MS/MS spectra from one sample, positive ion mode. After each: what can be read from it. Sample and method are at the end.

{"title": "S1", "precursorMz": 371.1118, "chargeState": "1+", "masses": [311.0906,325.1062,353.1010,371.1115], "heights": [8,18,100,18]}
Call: C20H19O7+; most likely C20H18O7 as [M+H]+. No structure assigned. Estimated probability 0.94. tR 634 s.
Annotated peaks: 371.1115 = C20H19O7+ precursor; 353.1010 = C20H17O6+ (H2O lost); 325.1062 = C19H17O5+ (CH2O2 lost); 311.0906 = C18H15O5+ (C2H4O2 lost)

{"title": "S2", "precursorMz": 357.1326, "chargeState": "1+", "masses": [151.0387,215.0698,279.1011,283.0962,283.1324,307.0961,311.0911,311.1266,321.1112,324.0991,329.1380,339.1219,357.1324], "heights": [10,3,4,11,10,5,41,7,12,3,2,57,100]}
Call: Level 3: related to the [M+H]+ ion of 3,6-dihydroxy-8-methoxy-3-methyl-2,4-dihydrobenzo[a]anthracene-1,7,12-trione, COc1cccc2c1C(=O)c1c(O)cc3c(c1C2=O)C(=O)CC(C)(O)C3, with +H4 (+4.0313 Da). (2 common, 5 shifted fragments) So [M+H]+ of C20H20O6. The formula is firmer than the structure. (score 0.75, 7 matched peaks). tR 637 s.
Annotated peaks: 357.1324 = C20H21O6+ precursor; 339.1219 = C20H19O5+ (H2O lost); 321.1112 = C20H17O4+ (2 H2O lost); 311.1266 = C19H19O4+ (CH2O2 lost); 311.0911 = C18H15O5+ (C2H6O lost); 307.0961 = C19H15O4+ (CH6O2 lost); 283.1324 = C18H19O3+ (C2H2O3 lost); 279.1011 = C18H15O3+ (C2H6O3 lost)

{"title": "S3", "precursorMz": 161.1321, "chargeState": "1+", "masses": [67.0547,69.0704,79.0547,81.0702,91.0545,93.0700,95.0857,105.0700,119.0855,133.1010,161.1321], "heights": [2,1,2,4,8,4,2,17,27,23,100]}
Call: Ion formula C12H17+; adduct and structure open. Estimated probability 0.99. tR 642 s.
Annotated peaks: 161.1321 = C12H17+ precursor; 133.1010 = C10H13+ (C2H4 lost); 119.0855 = C9H11+ (C3H6 lost); 105.0700 = C8H9+ (C4H8 lost); 95.0857 = C7H11+ (C5H6 lost); 93.0700 = C7H9+ (C5H8 lost); 91.0545 = C7H7+ (C5H10 lost); 81.0702 = C6H9+ (C6H8 lost); 79.0547 = C6H7+ (C6H10 lost); 69.0704 = C5H9+ (C7H8 lost); 67.0547 = C5H7+ (C7H10 lost)

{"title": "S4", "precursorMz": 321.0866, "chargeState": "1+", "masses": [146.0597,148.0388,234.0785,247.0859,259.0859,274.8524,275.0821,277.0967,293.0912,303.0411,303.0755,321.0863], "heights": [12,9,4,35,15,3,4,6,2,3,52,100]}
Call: C18H13N2O4+; most likely C18H12N2O4 as [M+H]+. No structure assigned. Estimated probability 0.77. tR 659 s.
Annotated peaks: 321.0863 = C18H13N2O4+ precursor; 303.0755 = C18H11N2O3+ (H2O lost); 293.0912 = C17H13N2O3+ (CO lost); 277.0967 = C17H13N2O2+ (CO2 lost); 275.0821 = C17H11N2O2+ (CH2O2 lost); 259.0859 = C17H11N2O+ (CH2O3 lost); 247.0859 = C16H11N2O+ (C2H2O3 lost); 148.0388 = C8H6NO2+ (C10H7NO2 lost); 146.0597 = C9H8NO+ (C9H5NO3 lost)

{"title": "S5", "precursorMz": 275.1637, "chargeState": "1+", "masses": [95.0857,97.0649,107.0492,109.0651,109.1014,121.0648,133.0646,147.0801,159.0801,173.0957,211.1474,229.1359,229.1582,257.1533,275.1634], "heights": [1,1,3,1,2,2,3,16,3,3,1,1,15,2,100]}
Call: Ion formula C17H23O3+; adduct and structure open. Likely class: Prenol lipids. Estimated probability 1.00. tR 662 s.
Annotated peaks: 275.1634 = C17H23O3+ precursor; 257.1533 = C17H21O2+ (H2O lost); 229.1582 = C16H21O+ (CH2O2 lost); 211.1474 = C16H19+ (CH2O2 + H2O lost); 173.0957 = C12H13O+ (C5H10O2 lost); 159.0801 = C11H11O+ (C6H12O2 lost); 147.0801 = C10H11O+ (C7H12O2 lost); 133.0646 = C9H9O+ (C8H14O2 lost); 121.0648 = C8H9O+ (C9H14O2 lost); 109.1014 = C8H13+ (C9H10O3 lost); 109.0651 = C7H9O+ (C10H14O2 lost); 107.0492 = C7H7O+ (C10H16O2 lost); 97.0649 = C6H9O+ (C11H14O2 lost); 95.0857 = C7H11+ (C10H12O3 lost)

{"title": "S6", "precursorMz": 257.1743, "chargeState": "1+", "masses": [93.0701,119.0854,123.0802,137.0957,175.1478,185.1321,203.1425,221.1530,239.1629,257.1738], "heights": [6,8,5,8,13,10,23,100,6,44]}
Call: Ion formula C14H25O4+; adduct and structure open. Estimated probability 1.00. tR 662 s.
Annotated peaks: 257.1738 = C14H25O4+ precursor; 221.1530 = C14H21O2+ (2 H2O lost); 203.1425 = C14H19O+ (3 H2O lost); 185.1321 = C14H17+ (H8O4 lost); 175.1478 = C13H19+ (CH6O4 lost); 137.0957 = C9H13O+ (C5H12O3 lost); 123.0802 = C8H11O+ (C6H14O3 lost); 119.0854 = C9H11+ (C5H14O4 lost); 93.0701 = C7H9+ (C7H16O4 lost)

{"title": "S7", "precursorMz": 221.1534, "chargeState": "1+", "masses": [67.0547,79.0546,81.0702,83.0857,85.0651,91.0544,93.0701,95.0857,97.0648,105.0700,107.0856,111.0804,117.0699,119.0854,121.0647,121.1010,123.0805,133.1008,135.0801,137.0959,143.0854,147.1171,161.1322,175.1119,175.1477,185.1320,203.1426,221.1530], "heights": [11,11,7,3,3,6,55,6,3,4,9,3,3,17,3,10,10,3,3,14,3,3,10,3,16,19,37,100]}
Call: Ion formula C14H21O2+; adduct and structure open. Estimated probability 1.00. tR 663 s.
Annotated peaks: 221.1530 = C14H21O2+ precursor; 203.1426 = C14H19O+ (H2O lost); 185.1320 = C14H17+ (2 H2O lost); 175.1477 = C13H19+ (CH2O2 lost); 175.1119 = C12H15O+ (C2H6O lost); 161.1322 = C12H17+ (C2H4O2 lost); 147.1171 = C11H15+ (C3H6O2 lost); 143.0854 = C11H11+ (C3H10O2 lost); 137.0959 = C9H13O+ (C5H8O lost); 135.0801 = C9H11O+ (C5H10O lost); 133.1008 = C10H13+ (C4H8O2 lost); 123.0805 = C8H11O+ (C6H10O lost); 121.1010 = C9H13+ (C5H8O2 lost); 121.0647 = C8H9O+ (C6H12O lost); 119.0854 = C9H11+ (C5H10O2 lost); 117.0699 = C9H9+ (C5H12O2 lost); 111.0804 = C7H11O+ (C7H10O lost); 107.0856 = C8H11+ (C6H10O2 lost); 105.0700 = C8H9+ (C6H12O2 lost); 97.0648 = C6H9O+ (C8H12O lost); 95.0857 = C7H11+ (C7H10O2 lost); 93.0701 = C7H9+ (C7H12O2 lost); 91.0544 = C7H7+ (C7H14O2 lost); 85.0651 = C5H9O+ (C9H12O lost); 83.0857 = C6H11+ (C8H10O2 lost); 81.0702 = C6H9+ (C8H12O2 lost); 79.0546 = C6H7+ (C8H14O2 lost); 67.0547 = C5H7+ (C9H14O2 lost)

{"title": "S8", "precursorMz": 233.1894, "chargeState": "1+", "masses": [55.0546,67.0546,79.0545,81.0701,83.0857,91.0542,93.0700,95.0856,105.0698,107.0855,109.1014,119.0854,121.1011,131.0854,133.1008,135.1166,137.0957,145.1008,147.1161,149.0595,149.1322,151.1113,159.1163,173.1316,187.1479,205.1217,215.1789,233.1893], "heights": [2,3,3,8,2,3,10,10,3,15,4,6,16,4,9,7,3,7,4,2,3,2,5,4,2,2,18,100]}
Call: Ion formula C16H25O+; adduct and structure open. Estimated probability 1.00. tR 668 s.
Annotated peaks: 233.1893 = C16H25O+ precursor; 215.1789 = C16H23+ (H2O lost); 187.1479 = C14H19+ (C2H6O lost); 173.1316 = C13H17+ (C3H8O lost); 159.1163 = C12H15+ (C4H10O lost); 151.1113 = C10H15O+ (C6H10 lost); 149.1322 = C11H17+ (C5H8O lost); 147.1161 = C11H15+ (C5H10O lost); 145.1008 = C11H13+ (C5H12O lost); 137.0957 = C9H13O+ (C7H12 lost); 135.1166 = C10H15+ (C6H10O lost); 133.1008 = C10H13+ (C6H12O lost); 131.0854 = C10H11+ (C6H14O lost); 121.1011 = C9H13+ (C7H12O lost); 119.0854 = C9H11+ (C7H14O lost); 109.1014 = C8H13+ (C8H12O lost); 107.0855 = C8H11+ (C8H14O lost); 105.0698 = C8H9+ (C8H16O lost); 95.0856 = C7H11+ (C9H14O lost); 93.0700 = C7H9+ (C9H16O lost); 91.0542 = C7H7+ (C9H18O lost); 83.0857 = C6H11+ (C10H14O lost); 81.0701 = C6H9+ (C10H16O lost); 79.0545 = C6H7+ (C10H18O lost); 67.0546 = C5H7+ (C11H18O lost); 55.0546 = C4H7+ (C12H18O lost)

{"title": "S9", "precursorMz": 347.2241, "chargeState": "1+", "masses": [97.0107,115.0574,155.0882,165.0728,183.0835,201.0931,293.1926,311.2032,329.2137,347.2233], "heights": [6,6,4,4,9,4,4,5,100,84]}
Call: Tentative composition C18H35O4S+. Estimated probability 0.59. tR 677 s.
Annotated peaks: 347.2233 = C18H35O4S+ precursor; 329.2137 = C18H33O3S+ (H2O lost); 311.2032 = C18H31O2S+ (2 H2O lost); 293.1926 = C18H29OS+ (3 H2O lost); 183.0835 = C10H15OS+ (C8H20O3 lost); 165.0728 = C10H13S+ (C8H22O4 lost); 155.0882 = C9H15S+ (C9H20O4 lost); 115.0574 = C6H11S+; 97.0107 = C5H5S+

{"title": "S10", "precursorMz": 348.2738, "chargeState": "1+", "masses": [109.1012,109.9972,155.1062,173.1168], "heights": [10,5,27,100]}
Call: Ion formula C18H38NO5+; adduct and structure open. Estimated probability 1.00. tR 685 s.
Annotated peaks: 173.1168 = C9H17O3+ (C9H21NO2 lost); 155.1062 = C9H15O2+ (C9H23NO3 lost); 109.1012 = C8H13+

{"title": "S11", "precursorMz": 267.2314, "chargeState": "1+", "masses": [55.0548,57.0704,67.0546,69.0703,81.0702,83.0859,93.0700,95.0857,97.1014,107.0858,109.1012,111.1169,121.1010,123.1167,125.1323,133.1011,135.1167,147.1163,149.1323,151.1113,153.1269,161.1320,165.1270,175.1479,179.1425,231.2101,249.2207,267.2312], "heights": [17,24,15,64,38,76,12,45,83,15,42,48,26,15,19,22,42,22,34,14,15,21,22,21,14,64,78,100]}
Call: Ion formula C17H31O2+; adduct and structure open. Estimated probability 1.00. tR 687 s.
Annotated peaks: 267.2312 = C17H31O2+ precursor; 249.2207 = C17H29O+ (H2O lost); 231.2101 = C17H27+ (2 H2O lost); 179.1425 = C12H19O+ (C5H12O lost); 165.1270 = C11H17O+ (C6H14O lost); 153.1269 = C10H17O+ (C7H14O lost); 151.1113 = C10H15O+ (C7H16O lost); 149.1323 = C11H17+ (C6H14O2 lost); 135.1167 = C10H15+ (C7H16O2 lost); 133.1011 = C10H13+ (C7H18O2 lost); 125.1323 = C9H17+ (C8H14O2 lost); 123.1167 = C9H15+ (C8H16O2 lost); 121.1010 = C9H13+ (C8H18O2 lost); 111.1169 = C8H15+ (C9H16O2 lost); 109.1012 = C8H13+ (C9H18O2 lost); 107.0858 = C8H11+ (C9H20O2 lost); 97.1014 = C7H13+ (C10H18O2 lost); 95.0857 = C7H11+ (C10H20O2 lost); 93.0700 = C7H9+ (C10H22O2 lost); 83.0859 = C6H11+ (C11H20O2 lost); 81.0702 = C6H9+ (C11H22O2 lost); 69.0703 = C5H9+ (C12H22O2 lost); 67.0546 = C5H7+; 57.0704 = C4H9+; 55.0548 = C4H7+

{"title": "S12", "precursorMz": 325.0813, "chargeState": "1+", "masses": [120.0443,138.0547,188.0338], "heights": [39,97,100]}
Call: C17H13N2O5+; most likely C17H12N2O5 as [M+H]+. No structure assigned. Estimated probability 0.99. tR 695 s.
Chance of each structure for C17H12N2O5 [M+H]+: O=C(O)c1ccccc1NC(=O)c1c(O)c2ccccc2[nH]c1=O (16%); O=C(O)c1ccc(NC(=O)c2c(O)c3ccccc3[nH]c2=O)cc1 (in silico) (7%); O=C(Nc1ccc2c(c1)OCO2)c1c(O)c2ccccc2[nH]c1=O (4%); something else (73%)
Annotated peaks: 188.0338 = C10H6NO3+ (C7H7NO2 lost); 138.0547 = C7H8NO2+ (C10H5NO3 lost); 120.0443 = C7H6NO+

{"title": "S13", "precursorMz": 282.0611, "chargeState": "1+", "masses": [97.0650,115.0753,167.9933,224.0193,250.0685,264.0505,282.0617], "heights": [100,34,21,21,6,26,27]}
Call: C13H16NO2S2+; most likely C13H15NO2S2 as [M+H]+. No structure assigned. Estimated probability 0.91. tR 705 s.
Chance of each structure for C13H15NO2S2 [M+H]+: CC(=O)CC(O)CCSc1nc2ccccc2s1 (in silico) (7%); CC(=O)CC(C)(O)CSc1nc2ccccc2s1 (in silico) (5%); something else (88%)
Annotated peaks: 282.0617 = C13H16NO2S2+ precursor; 264.0505 = C13H14NOS2+ (H2O lost); 224.0193 = C10H10NOS2+ (C3H6O lost); 167.9933 = C7H6NS2+ (C6H10O2 lost); 115.0753 = C6H11O2+ (C7H5NS2 lost); 97.0650 = C6H9O+ (C7H7NOS2 lost)

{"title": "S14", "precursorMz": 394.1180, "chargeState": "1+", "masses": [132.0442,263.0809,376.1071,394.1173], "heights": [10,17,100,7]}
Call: C24H16N3O3+; most likely C24H15N3O3 as [M+H]+. No structure assigned. Estimated probability 0.87. tR 711 s.
Chance of each structure for C24H15N3O3 [M+H]+: O=C1c2c([nH]c3ccccc23)C23Nc4ccccc4C1(O)N2c1ccccc1C3=O (12%); O=C1c2[nH]c3ccccc3c2C23Nc4ccccc4C1(O)N2c1ccccc1C3=O (7%); N#Cc1ccc(C=Cc2nc3ccccc3c(=O)n2-c2cccc(C(=O)O)c2)cc1 (4%); something else (77%)
Annotated peaks: 394.1173 = C24H16N3O3+ precursor; 376.1071 = C24H14N3O2+ (H2O lost); 263.0809 = C16H11N2O2+ (C8H5NO lost); 132.0442 = C8H6NO+

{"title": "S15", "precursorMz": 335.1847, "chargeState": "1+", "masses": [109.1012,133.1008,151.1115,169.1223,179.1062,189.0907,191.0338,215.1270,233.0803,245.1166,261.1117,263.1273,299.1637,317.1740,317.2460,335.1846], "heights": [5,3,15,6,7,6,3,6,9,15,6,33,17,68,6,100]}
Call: Ion formula C19H27O5+; adduct and structure open. Estimated probability 0.99. tR 711 s.
Annotated peaks: 335.1846 = C19H27O5+ precursor; 317.1740 = C19H25O4+ (H2O lost); 299.1637 = C19H23O3+ (2 H2O lost); 263.1273 = C15H19O4+ (C4H8O lost); 261.1117 = C15H17O4+ (C4H10O lost); 245.1166 = C15H17O3+ (C4H10O2 lost); 233.0803 = C13H13O4+ (C6H14O lost); 215.1270 = C11H19O4+ (C8H8O lost); 191.0338 = C10H7O4+ (C9H20O lost); 189.0907 = C12H13O2+ (C7H14O3 lost); 179.1062 = C11H15O2+ (C8H12O3 lost); 169.1223 = C10H17O2+ (C9H10O3 lost); 151.1115 = C10H15O+ (C9H12O4 lost); 133.1008 = C10H13+; 109.1012 = C8H13+

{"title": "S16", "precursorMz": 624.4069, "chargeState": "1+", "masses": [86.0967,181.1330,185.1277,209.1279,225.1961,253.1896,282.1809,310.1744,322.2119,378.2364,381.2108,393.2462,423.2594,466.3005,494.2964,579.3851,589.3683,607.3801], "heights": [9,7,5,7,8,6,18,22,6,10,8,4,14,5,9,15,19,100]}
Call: Ion formula C30H54N7O7+; adduct and structure open. This ion alone may not settle the call. Estimated probability 0.92. tR 713 s.
Annotated peaks: 607.3801 = C30H51N6O7+ (NH3 lost); 579.3851 = C29H51N6O6+ (CH3NO lost); 494.2964 = C24H40N5O6+ (C6H14N2O lost); 466.3005 = C23H40N5O5+ (C7H14N2O2 lost); 423.2594 = C21H35N4O5+; 322.2119 = C17H28N3O3+; 310.1744 = C13H22N6O3+•; 282.1809 = C14H24N3O3+; 225.1961 = C13H25N2O+; 209.1279 = C11H17N2O2+; 185.1277 = C9H17N2O2+; 181.1330 = C10H17N2O+; 86.0967 = C5H12N+

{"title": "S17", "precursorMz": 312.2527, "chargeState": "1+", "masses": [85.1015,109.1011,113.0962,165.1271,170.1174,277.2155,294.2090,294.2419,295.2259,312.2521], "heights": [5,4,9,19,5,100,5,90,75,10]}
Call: Ion formula C18H34NO3+; adduct and structure open. Estimated probability 1.00. tR 727 s.
Annotated peaks: 312.2521 = C18H34NO3+ precursor; 295.2259 = C18H31O3+ (NH3 lost); 294.2419 = C18H32NO2+ (H2O lost); 277.2155 = C18H29O2+ (H2O + NH3 lost); 170.1174 = C9H16NO2+ (C9H18O lost); 165.1271 = C11H17O+ (C7H17NO2 lost); 113.0962 = C7H13O+ (C11H21NO2 lost); 109.1011 = C8H13+; 85.1015 = C6H13+

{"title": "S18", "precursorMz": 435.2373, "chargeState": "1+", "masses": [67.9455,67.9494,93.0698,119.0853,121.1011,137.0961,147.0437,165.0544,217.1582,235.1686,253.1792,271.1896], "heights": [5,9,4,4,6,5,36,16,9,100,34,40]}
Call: Ion formula C24H35O7+; adduct and structure open. Estimated probability 0.96. tR 740 s.
Annotated peaks: 271.1896 = C15H27O4+ (C9H8O3 lost); 253.1792 = C15H25O3+ (C9H10O4 lost); 235.1686 = C15H23O2+; 217.1582 = C15H21O+; 165.0544 = C9H9O3+; 147.0437 = C9H7O2+; 137.0961 = C9H13O+; 121.1011 = C9H13+; 119.0853 = C9H11+; 93.0698 = C7H9+

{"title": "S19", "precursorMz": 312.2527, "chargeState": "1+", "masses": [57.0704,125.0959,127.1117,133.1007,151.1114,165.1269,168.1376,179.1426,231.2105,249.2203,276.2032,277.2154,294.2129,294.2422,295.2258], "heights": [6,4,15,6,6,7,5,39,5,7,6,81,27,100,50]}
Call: Ion formula C18H34NO3+; adduct and structure open. Estimated probability 1.00. tR 747 s.
Annotated peaks: 295.2258 = C18H31O3+ (NH3 lost); 294.2422 = C18H32NO2+ (H2O lost); 277.2154 = C18H29O2+ (H2O + NH3 lost); 249.2203 = C17H29O+ (CH5NO2 lost); 231.2105 = C17H27+ (CH7NO3 lost); 179.1426 = C12H19O+ (C6H15NO2 lost); 168.1376 = C10H18NO+ (C8H16O2 lost); 165.1269 = C11H17O+ (C7H17NO2 lost); 151.1114 = C10H15O+ (C8H19NO2 lost); 133.1007 = C10H13+ (C8H21NO3 lost); 127.1117 = C8H15O+ (C10H19NO2 lost); 125.0959 = C8H13O+ (C10H21NO2 lost); 57.0704 = C4H9+

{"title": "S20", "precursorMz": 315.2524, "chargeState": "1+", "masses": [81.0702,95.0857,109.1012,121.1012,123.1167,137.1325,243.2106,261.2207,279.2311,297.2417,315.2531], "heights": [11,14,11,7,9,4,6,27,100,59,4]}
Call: Ion formula C18H35O4+; adduct and structure open. Estimated probability 1.00. tR 759 s.
Annotated peaks: 315.2531 = C18H35O4+ precursor; 297.2417 = C18H33O3+ (H2O lost); 279.2311 = C18H31O2+ (2 H2O lost); 261.2207 = C18H29O+ (3 H2O lost); 243.2106 = C18H27+ (H8O4 lost); 137.1325 = C10H17+ (C8H18O4 lost); 123.1167 = C9H15+ (C9H20O4 lost); 121.1012 = C9H13+ (C9H22O4 lost); 109.1012 = C8H13+; 95.0857 = C7H11+; 81.0702 = C6H9+

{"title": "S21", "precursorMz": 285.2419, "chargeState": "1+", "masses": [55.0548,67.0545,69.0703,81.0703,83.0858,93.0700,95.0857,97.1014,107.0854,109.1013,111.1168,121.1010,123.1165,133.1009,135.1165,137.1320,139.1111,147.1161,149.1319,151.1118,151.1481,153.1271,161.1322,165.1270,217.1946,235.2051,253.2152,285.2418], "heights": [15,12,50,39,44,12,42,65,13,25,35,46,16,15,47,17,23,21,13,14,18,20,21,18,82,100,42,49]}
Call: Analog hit: Methyl 12-hydroxyoctadecanoate | CCCCCCC(O)CCCCCCCCCCC(=O)OC | [M+H]+ | delta -30.0470 | -C2H6. 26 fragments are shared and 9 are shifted. Likely C17H32O3, observed as [M+H]+. The link is tentative. tR 769 s.
Annotated peaks: 285.2418 = C17H33O3+ precursor; 235.2051 = C16H27O+ (CH6O2 lost); 217.1946 = C16H25+ (CH8O3 lost); 153.1271 = C10H17O+ (C7H16O2 lost); 151.1481 = C11H19+ (C6H14O3 lost); 151.1118 = C10H15O+ (C7H18O2 lost); 149.1319 = C11H17+ (C6H16O3 lost); 147.1161 = C11H15+ (C6H18O3 lost); 139.1111 = C9H15O+ (C8H18O2 lost); 137.1320 = C10H17+ (C7H16O3 lost); 135.1165 = C10H15+ (C7H18O3 lost); 133.1009 = C10H13+ (C7H20O3 lost); 123.1165 = C9H15+ (C8H18O3 lost); 121.1010 = C9H13+ (C8H20O3 lost); 111.1168 = C8H15+ (C9H18O3 lost); 109.1013 = C8H13+ (C9H20O3 lost); 107.0854 = C8H11+ (C9H22O3 lost); 97.1014 = C7H13+ (C10H20O3 lost); 95.0857 = C7H11+ (C10H22O3 lost); 93.0700 = C7H9+ (C10H24O3 lost); 83.0858 = C6H11+; 81.0703 = C6H9+; 69.0703 = C5H9+; 67.0545 = C5H7+; 55.0548 = C4H7+

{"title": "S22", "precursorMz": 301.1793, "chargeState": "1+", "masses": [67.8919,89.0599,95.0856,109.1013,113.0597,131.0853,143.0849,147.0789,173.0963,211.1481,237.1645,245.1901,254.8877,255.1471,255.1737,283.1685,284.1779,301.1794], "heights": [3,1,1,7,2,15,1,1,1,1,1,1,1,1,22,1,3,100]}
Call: Ion formula C19H25O3+; adduct and structure open. Likely class: Prenol lipids. Estimated probability 1.00. tR 780 s.
Annotated peaks: 301.1794 = C19H25O3+ precursor; 283.1685 = C19H23O2+ (H2O lost); 255.1737 = C18H23O+ (CH2O2 lost); 245.1901 = C17H25O+ (C2O2 lost); 237.1645 = C18H21+ (CH2O2 + H2O lost); 211.1481 = C16H19+ (C3H6O3 lost); 173.0963 = C12H13O+ (C7H12O2 lost); 143.0849 = C11H11+ (C8H14O3 lost); 131.0853 = C10H11+ (C9H14O3 lost); 113.0597 = C6H9O2+ (C13H16O lost); 109.1013 = C8H13+ (C11H12O3 lost); 95.0856 = C7H11+

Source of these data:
Sample origin: Solanum caavurana
MS platform: Q Exactive Plus
Preparation in this study: Herbarium plant material extracted; LC-MS/MS on Q Exactive Plus in positive mode.
Sample: method: positive mode, Q Exactive Plus; material: herbarium plant specimen
Title: RFA Herbarium Solanum samples 2018
MassIVE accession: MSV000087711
